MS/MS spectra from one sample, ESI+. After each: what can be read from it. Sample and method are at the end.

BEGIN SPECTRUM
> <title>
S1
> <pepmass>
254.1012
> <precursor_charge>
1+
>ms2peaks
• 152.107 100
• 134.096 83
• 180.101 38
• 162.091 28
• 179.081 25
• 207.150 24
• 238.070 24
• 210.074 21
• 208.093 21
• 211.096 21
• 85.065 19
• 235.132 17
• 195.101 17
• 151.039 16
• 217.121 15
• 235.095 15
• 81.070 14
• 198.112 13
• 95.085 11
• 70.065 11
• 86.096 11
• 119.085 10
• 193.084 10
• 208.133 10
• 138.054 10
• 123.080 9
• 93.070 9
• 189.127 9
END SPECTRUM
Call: The ion is C12H16NO5+. tR 3.3 min.
Annotated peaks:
70.065: C4H8N+
81.070: C6H9+
85.065: C5H9O+
86.096: C5H12N+
93.070: C7H9+
95.085: C7H11+
119.085: C9H11+
123.080: C8H11O+
134.096: C9H12N+
138.054: C7H8NO2+
151.039: C8H7O3+
152.107: C9H14NO+
162.091: C10H12NO+ (loss of C2H4O4)
180.101: C10H14NO2+ (loss of C2H2O3)
195.101: C11H15O3+ (loss of CHNO2)
198.112: C10H16NO3+ (loss of C2O2)
211.096: C11H15O4+ (loss of HNCO)
238.070: C11H12NO5+ (loss of CH4)

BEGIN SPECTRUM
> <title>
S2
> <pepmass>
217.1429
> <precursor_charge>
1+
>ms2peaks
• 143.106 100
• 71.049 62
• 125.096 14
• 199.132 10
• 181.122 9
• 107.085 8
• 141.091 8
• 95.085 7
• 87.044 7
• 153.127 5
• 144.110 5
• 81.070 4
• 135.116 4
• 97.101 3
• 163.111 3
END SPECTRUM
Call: C11H21O4+; most likely C11H20O4 as [M+H]+. No structure assigned. tR 3.3 min.
Annotated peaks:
71.049: C4H7O+
81.070: C6H9+
87.044: C4H7O2+
95.085: C7H11+
107.085: C8H11+
125.096: C8H13O+ (loss of C3H8O3)
141.091: C8H13O2+ (loss of C3H8O2)
143.106: C8H15O2+ (loss of C3H6O2)
153.127: C10H17O+ (loss of CH2O2 + H2O)
181.122: C11H17O2+ (loss of 2 H2O)
199.132: C11H19O3+ (loss of H2O)

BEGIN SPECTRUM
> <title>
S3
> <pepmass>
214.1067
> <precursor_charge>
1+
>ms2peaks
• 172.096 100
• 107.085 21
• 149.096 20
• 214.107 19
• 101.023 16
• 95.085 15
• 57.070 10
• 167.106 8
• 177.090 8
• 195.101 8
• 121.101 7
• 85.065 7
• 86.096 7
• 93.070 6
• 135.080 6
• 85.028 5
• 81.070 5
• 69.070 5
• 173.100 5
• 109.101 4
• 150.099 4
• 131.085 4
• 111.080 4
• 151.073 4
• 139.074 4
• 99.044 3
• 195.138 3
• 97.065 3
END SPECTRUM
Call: The ion is C10H16NO4+. tR 3.3 min.
Annotated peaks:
57.070: C4H9+
69.070: C5H9+
81.070: C6H9+
85.028: C4H5O2+
85.065: C5H9O+
86.096: C5H12N+
93.070: C7H9+
95.085: C7H11+
101.023: C4H5O3+
107.085: C8H11+
109.101: C8H13+
135.080: C9H11O+ (loss of CH5NO3)
172.096: C8H14NO3+ (loss of C2H2O)
214.107: C10H16NO4+ precursor

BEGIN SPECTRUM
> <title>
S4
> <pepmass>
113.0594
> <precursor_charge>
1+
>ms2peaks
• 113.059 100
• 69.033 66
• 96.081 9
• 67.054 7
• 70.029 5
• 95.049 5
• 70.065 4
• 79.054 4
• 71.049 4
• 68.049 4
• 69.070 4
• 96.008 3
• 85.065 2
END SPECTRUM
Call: The ion is C6H9O2+. Possibly formed in the source. tR 3.4 min.
Annotated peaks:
67.054: C5H7+ (loss of CH2O2)
69.033: C4H5O+ (loss of C2H4O)
69.070: C5H9+ (loss of CO2)
71.049: C4H7O+ (loss of C2H2O)
95.049: C6H7O+ (loss of H2O)
113.059: C6H9O2+ precursor

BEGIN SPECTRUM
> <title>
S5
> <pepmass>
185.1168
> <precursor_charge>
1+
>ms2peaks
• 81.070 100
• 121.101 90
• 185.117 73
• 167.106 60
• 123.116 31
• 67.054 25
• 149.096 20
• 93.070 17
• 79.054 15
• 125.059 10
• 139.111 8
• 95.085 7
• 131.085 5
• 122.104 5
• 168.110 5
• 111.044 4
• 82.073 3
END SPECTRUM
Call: C10H17O3+; most likely C10H16O3 as [M+H]+. No structure assigned. tR 3.4 min.
Annotated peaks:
67.054: C5H7+
79.054: C6H7+
81.070: C6H9+
93.070: C7H9+ (loss of C3H8O3)
95.085: C7H11+ (loss of C3H6O3)
123.116: C9H15+ (loss of CH2O3)
125.059: C7H9O2+ (loss of C3H8O)
131.085: C10H11+ (loss of 3 H2O)
139.111: C9H15O+ (loss of CH2O2)
149.096: C10H13O+ (loss of 2 H2O)
167.106: C10H15O2+ (loss of H2O)
185.117: C10H17O3+ precursor

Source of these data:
Organism or sample type: Alternaria
Mass spectrometer: Q Exactive
Study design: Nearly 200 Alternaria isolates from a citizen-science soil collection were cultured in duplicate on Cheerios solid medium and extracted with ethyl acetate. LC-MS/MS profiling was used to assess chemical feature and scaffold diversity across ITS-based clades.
Extract: ethyl acetate
Method: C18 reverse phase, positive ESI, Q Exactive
Time: 3 weeks
Material: fungal culture extract
Title: Chemical and Genetic Fungal Diversity
